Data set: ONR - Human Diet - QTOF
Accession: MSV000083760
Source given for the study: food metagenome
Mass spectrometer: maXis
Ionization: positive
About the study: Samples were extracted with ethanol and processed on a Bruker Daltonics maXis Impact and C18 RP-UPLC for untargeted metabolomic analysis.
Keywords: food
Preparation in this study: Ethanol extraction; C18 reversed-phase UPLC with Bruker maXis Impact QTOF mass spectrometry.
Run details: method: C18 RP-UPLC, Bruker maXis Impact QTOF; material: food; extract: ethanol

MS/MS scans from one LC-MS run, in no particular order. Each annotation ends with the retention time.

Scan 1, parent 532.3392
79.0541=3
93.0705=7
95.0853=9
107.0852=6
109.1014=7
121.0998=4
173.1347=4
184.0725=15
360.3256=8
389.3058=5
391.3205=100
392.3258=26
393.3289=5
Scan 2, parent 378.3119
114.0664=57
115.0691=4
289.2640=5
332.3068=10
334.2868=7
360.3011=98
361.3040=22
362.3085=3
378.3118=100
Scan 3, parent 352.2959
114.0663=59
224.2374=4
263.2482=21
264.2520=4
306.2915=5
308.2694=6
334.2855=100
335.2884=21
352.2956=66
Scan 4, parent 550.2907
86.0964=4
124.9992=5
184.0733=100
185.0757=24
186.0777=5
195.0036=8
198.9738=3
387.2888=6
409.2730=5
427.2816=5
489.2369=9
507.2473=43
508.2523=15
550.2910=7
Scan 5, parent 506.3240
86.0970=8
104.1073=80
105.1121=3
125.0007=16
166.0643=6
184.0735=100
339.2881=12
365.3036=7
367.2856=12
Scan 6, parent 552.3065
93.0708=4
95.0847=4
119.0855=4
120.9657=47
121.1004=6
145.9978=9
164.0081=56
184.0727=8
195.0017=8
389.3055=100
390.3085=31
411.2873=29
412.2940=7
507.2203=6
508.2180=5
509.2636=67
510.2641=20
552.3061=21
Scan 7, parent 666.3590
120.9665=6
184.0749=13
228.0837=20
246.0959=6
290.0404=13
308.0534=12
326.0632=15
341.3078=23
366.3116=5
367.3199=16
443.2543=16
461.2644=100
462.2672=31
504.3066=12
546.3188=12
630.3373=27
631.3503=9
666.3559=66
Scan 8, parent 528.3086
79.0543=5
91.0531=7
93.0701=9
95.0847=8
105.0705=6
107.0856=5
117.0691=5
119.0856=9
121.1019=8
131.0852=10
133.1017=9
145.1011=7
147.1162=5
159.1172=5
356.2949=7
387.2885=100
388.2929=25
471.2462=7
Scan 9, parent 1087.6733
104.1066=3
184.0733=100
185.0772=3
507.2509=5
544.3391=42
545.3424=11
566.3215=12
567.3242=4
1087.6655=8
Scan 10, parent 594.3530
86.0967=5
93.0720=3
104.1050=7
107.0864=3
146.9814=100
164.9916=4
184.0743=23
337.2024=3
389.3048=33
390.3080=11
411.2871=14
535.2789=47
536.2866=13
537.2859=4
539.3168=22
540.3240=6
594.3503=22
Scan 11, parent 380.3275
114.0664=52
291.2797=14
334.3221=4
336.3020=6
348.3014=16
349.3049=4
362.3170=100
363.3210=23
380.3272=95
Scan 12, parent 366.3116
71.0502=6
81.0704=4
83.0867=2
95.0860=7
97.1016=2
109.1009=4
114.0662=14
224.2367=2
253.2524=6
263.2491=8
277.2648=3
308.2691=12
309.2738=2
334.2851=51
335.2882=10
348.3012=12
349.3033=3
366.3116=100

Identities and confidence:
1 (532.3392): The ion is C27H51NO7P+. tR 7.6 min.
Annotated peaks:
93.0705 = C7H9+
95.0853 = C7H11+
107.0852 = C8H11+
109.1014 = C8H13+
360.3256 = C24H42NO+
389.3058 = C25H41O3+
391.3205 = C25H43O3+
2 (378.3119): The ion is C22H40N3O2+. tR 7.2 min.
Annotated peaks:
114.0664 = C4H8N3O+
289.2640 = C19H33N2+
332.3068 = C21H38N3+
360.3011 = C22H38N3O+
378.3118 = precursor
3 (352.2959): Ion C20H38N3O2+, likely [M+H]+ of C20H37N3O2; structure open. (p = 0.82). tR 7.0 min.
Annotated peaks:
114.0663 = C4H8N3O+
263.2482 = C17H31N2+
306.2915 = C19H36N3+
308.2694 = C18H34N3O+
334.2855 = C20H36N3O+
352.2956 = precursor
4 (550.2907): The ion is C27H46NNaO7P+. Likely class: Glycerophospholipids. tR 7.0 min.
Annotated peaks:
195.0036 = C3H9NaO6P+
387.2888 = C25H39O3+
489.2369 = C25H39NaO6P+
507.2473 = C25H41NaO7P+
550.2910 = precursor
5 (506.3240): The ion is C25H49NO7P+. (p = 0.99). tR 7.4 min.
Annotated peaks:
86.0970 = C5H12N+
104.1073 = C5H14NO+
125.0007 = C2H6O4P+
166.0643 = C12H8N+
367.2856 = C22H39O4+
6 (552.3065): The ion is C27H48NNaO7P+. Likely class: Glycerophospholipids. (p = 0.99). tR 7.2 min.
Annotated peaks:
95.0847 = C7H11+
119.0855 = C9H11+
121.1004 = C9H13+
145.9978 = C2H6NNaO3P+
164.0081 = C2H8NNaO4P+
389.3055 = C25H41O3+
412.2940 = C21H44NNaO3P+
509.2636 = C25H43NaO7P+
552.3061 = precursor
7 (666.3590): Ion C29H58NNaO12P+, likely [M+Na]+ of C29H58NO12P; structure open. Likely class: Glycerophospholipids. tR 7.5 min.
Annotated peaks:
228.0837 = C8H15NNaO5+
246.0959 = C8H17NNaO6+
290.0404 = C8H14NNaO7P+
341.3078 = C24H39N+•
367.3199 = C23H43O3+
443.2543 = C21H41NaO6P+
461.2644 = C21H43NaO7P+
504.3066 = C23H48NNaO7P+
666.3559 = precursor
Chance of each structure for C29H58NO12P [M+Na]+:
CCCCCCCCCCCCCCCCCC(=O)OCC(O)COP(=O)(O)OCCNCC1(O)OCC(O)C(O)C1O (0.11)
CCCCCCCCCCCCCCCCCC(=O)OCC(O)COP(=O)(O)OCCNC1OC(CO)C(O)C(O)C1O (in silico) (0.05)
CCCCCCCCCCCCCCCCCC(=O)OC(CO)COP(=O)(O)OCCNCC1(O)OCC(O)C(O)C1O (0.04)
not listed (0.80)
8 (528.3086): Level 3: LPE 22:5 | C27H46NO7P | [M+H]+. tR 7.0 min.
Annotated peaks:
79.0543 = C6H7+
93.0701 = C7H9+
95.0847 = C7H11+
105.0705 = C8H9+
107.0856 = C8H11+
117.0691 = C9H9+
119.0856 = C9H11+
121.1019 = C9H13+
131.0852 = C10H11+
133.1017 = C10H13+
145.1011 = C11H13+
147.1162 = C11H15+
159.1172 = C12H15+
356.2949 = C24H38NO+
387.2885 = C25H39O3+
9 (1087.6733): The ion is C56H101N2O14P2+. Likely class: Glycerophospholipids. (p = 0.95). tR 6.9 min.
10 (594.3530): Ion C30H54NNaO7P+, likely [M+Na]+ of C30H54NO7P; structure open. tR 7.3 min.
Annotated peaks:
86.0967 = C5H12N+
146.9814 = C2H5NaO4P+
389.3048 = C25H41O3+
535.2789 = C27H45NaO7P+
536.2866 = C27H46NaO7P+•
594.3503 = precursor
11 (380.3275): The ion is C22H42N3O2+. (p = 0.99). tR 7.6 min.
Annotated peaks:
114.0664 = C4H8N3O+
291.2797 = C19H35N2+
336.3020 = C20H38N3O+
348.3014 = C21H38N3O+
362.3170 = C22H40N3O+
380.3272 = precursor
12 (366.3116): Best ion formula, uncertain: C21H40N3O2+. (p = 0.87). tR 7.4 min.
Annotated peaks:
71.0502 = C4H7O+
81.0704 = C6H9+
95.0860 = C7H11+
109.1009 = C8H13+
114.0662 = C4H8N3O+
253.2524 = C17H33O+
263.2491 = C17H31N2+
277.2648 = C18H33N2+
308.2691 = C18H34N3O+
334.2851 = C20H36N3O+
348.3012 = C21H38N3O+
366.3116 = precursor
